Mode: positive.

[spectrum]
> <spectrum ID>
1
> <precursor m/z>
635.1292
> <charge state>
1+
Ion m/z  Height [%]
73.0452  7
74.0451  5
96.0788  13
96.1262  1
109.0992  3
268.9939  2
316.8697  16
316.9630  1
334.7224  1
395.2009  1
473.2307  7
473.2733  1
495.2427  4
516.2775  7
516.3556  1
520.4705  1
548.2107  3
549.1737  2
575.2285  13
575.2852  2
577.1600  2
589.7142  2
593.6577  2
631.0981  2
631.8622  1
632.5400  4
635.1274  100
Not annotated. Elutes at 4.9 min.

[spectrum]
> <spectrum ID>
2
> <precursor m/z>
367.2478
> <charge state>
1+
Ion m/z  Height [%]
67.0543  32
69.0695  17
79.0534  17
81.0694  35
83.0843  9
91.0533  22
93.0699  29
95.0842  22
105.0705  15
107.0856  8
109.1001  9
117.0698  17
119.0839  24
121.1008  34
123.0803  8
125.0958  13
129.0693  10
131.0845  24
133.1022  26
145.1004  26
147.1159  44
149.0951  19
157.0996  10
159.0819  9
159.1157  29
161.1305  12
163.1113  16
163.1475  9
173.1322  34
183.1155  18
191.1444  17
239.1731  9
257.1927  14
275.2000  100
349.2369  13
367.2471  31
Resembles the [M+H-H2O]+ spectrum of FA 18:2;O3 (m/z 311.2217); the precursor differs by +C3H4O. That gives C21H35O5+. The formula is firmer than the structure. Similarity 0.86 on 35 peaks. Elutes at 3.5 min.
Peak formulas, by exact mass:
  67.0543 C5H7+
  69.0695 C5H9+
  79.0534 C6H7+
  81.0694 C6H9+
  83.0843 C6H11+
  91.0533 C7H7+
  93.0699 C7H9+
  95.0842 C7H11+
  105.0705 C8H9+
  107.0856 C8H11+
  109.1001 C8H13+
  117.0698 C9H9+
  121.1008 C9H13+
  123.0803 C8H11O+
  125.0958 C8H13O+
  131.0845 C10H11+
  145.1004 C11H13+
  147.1159 C11H15+
  149.0951 C10H13O+
  159.1157 C12H15+
  163.1113 C11H15O+
  173.1322 C13H17+ (C8H18O5 lost)
  275.2000 C18H27O2+ (C3H8O3 lost)
  349.2369 C21H33O4+ (H2O lost)
  367.2471 C21H35O5+ (precursor)

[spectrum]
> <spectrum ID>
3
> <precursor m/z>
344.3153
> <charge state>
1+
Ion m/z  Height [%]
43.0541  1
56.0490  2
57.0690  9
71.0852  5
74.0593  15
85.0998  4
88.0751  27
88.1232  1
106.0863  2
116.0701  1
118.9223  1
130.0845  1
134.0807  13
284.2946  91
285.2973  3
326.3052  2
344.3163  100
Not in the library, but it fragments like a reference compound (CCCCCCCCCCCCCCCCNC(CO)C(=O)O) offset by +14.0157 = +CH2. Formula C20H41NO3, [M+H]+. The link is tentative. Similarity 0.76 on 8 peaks. Elutes at 1.8 min.
Peak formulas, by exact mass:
  57.0690 C4H9+
  71.0852 C5H11+
  74.0593 C3H8NO+
  85.0998 C6H13+
  88.0751 C4H10NO+
  284.2946 C18H38NO+ (C2H4O2 lost)
  326.3052 C20H40NO2+ (H2O lost)
  344.3163 C20H42NO3+ (precursor)

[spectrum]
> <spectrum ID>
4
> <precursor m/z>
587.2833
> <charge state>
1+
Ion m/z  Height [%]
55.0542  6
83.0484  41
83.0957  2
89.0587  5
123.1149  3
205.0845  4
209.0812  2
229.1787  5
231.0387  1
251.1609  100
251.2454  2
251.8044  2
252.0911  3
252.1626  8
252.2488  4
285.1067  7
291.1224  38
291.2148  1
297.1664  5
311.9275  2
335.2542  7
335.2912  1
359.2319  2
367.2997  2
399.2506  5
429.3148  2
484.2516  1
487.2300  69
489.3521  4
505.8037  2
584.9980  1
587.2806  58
Likely formula C30H44O10 ([M+Na]+, ion C30H44NaO10+). Elutes at 4.7 min.
Peak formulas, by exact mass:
  55.0542 C4H7+
  83.0484 C5H7O+
  89.0587 C4H9O2+
  205.0845 C12H13O3+
  229.1787 C13H25O3+
  251.1609 C13H24NaO3+
  285.1067 C15H18NaO4+
  291.1224 C16H19O5+
  335.2542 C19H36NaO3+
  587.2806 C30H44NaO10+ (precursor)

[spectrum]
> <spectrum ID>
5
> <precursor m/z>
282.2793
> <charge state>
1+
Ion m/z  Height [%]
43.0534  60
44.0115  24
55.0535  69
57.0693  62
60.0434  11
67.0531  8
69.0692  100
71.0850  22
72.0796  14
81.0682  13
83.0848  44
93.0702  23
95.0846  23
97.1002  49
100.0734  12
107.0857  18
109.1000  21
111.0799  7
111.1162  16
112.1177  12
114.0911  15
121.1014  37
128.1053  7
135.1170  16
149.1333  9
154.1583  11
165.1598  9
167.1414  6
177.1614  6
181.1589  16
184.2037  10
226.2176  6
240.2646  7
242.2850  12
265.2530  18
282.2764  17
Tentative: FA 18:1 amide (C18H35NO, [M+H]+). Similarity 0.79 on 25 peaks. Elutes at 4.6 min.
Peak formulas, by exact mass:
  43.0534 C3H7+
  55.0535 C4H7+
  57.0693 C4H9+
  67.0531 C5H7+
  69.0692 C5H9+
  71.0850 C5H11+
  83.0848 C6H11+ (C12H25NO lost)
  93.0702 C7H9+ (C11H27NO lost)
  95.0846 C7H11+ (C11H25NO lost)
  97.1002 C7H13+ (C11H23NO lost)
  107.0857 C8H11+ (C10H25NO lost)
  109.1000 C8H13+ (C10H23NO lost)
  111.0799 C7H11O+ (C11H25N lost)
  111.1162 C8H15+ (C10H21NO lost)
  114.0911 C6H12NO+ (C12H24 lost)
  121.1014 C9H13+ (C9H23NO lost)
  135.1170 C10H15+ (C8H21NO lost)
  265.2530 C18H33O+ (NH3 lost)
  282.2764 C18H36NO+ (precursor)

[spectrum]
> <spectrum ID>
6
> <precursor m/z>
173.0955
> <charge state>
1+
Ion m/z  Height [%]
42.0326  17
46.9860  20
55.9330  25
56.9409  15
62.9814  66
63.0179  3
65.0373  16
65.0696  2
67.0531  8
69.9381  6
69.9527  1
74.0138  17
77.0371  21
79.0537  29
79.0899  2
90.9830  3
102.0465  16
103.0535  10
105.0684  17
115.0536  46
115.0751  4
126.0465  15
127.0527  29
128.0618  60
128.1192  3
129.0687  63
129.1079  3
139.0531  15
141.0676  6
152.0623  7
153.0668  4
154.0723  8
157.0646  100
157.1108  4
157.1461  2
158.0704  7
Ion formula C12H13O+; adduct and structure open. Elutes at 2.9 min.
Peak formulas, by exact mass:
  65.0373 C5H5+ (C7H8O lost)
  67.0531 C5H7+ (C7H6O lost)
  77.0371 C6H5+ (C6H8O lost)
  79.0537 C6H7+ (C6H6O lost)
  102.0465 C8H6+•
  103.0535 C8H7+ (C4H6O lost)
  105.0684 C8H9+ (C4H4O lost)
  115.0536 C9H7+ (C3H6O lost)
  126.0465 C10H6+•
  127.0527 C10H7+ (C2H6O lost)
  128.0618 C10H8+•
  129.0687 C10H9+ (C2H4O lost)
  139.0531 C11H7+ (CH6O lost)
  157.0646 C11H9O+ (CH4 lost)

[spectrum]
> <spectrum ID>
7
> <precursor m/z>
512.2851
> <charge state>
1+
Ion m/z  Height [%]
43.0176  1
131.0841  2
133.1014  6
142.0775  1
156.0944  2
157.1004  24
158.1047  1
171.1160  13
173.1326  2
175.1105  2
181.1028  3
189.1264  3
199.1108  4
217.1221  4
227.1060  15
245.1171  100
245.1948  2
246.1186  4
Likely formula C26H38O9 ([M+NH4]+, ion C26H42NO9+). Likely class: Prenol lipids. Elutes at 2.8 min.
Peak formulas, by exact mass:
  133.1014 C10H13+
  157.1004 C12H13+
  171.1160 C13H15+
  199.1108 C14H15O+
  217.1221 C14H17O2+
  227.1060 C15H15O2+
  245.1171 C15H17O3+

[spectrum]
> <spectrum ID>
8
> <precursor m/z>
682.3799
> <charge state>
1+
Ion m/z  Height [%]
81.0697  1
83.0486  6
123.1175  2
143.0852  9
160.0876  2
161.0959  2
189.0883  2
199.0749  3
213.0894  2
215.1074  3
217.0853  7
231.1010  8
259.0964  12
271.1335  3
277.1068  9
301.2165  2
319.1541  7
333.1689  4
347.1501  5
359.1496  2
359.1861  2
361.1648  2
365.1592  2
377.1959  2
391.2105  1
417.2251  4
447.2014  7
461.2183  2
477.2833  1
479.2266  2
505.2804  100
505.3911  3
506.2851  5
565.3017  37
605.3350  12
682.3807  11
Ion formula C35H56NO12+; adduct and structure open. Likely class: Carboxylic acids and derivatives. Elutes at 4.5 min.
Peak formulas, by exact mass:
  83.0486 C5H7O+
  143.0852 C11H11+
  217.0853 C13H13O3+
  231.1010 C14H15O3+
  259.0964 C15H15O4+
  277.1068 C15H17O5+
  319.1541 C18H23O5+
  417.2251 C24H33O6+
  447.2014 C24H31O8+
  505.2804 C28H41O8+ (C7H15NO4 lost)
  605.3350 C29H51NO12+•
  682.3807 C35H56NO12+ (precursor)

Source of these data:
Sample origin: Thapsia garganica
Preparation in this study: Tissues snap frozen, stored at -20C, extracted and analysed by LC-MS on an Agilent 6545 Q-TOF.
Title: Thapsia Chemical Defense
Keywords: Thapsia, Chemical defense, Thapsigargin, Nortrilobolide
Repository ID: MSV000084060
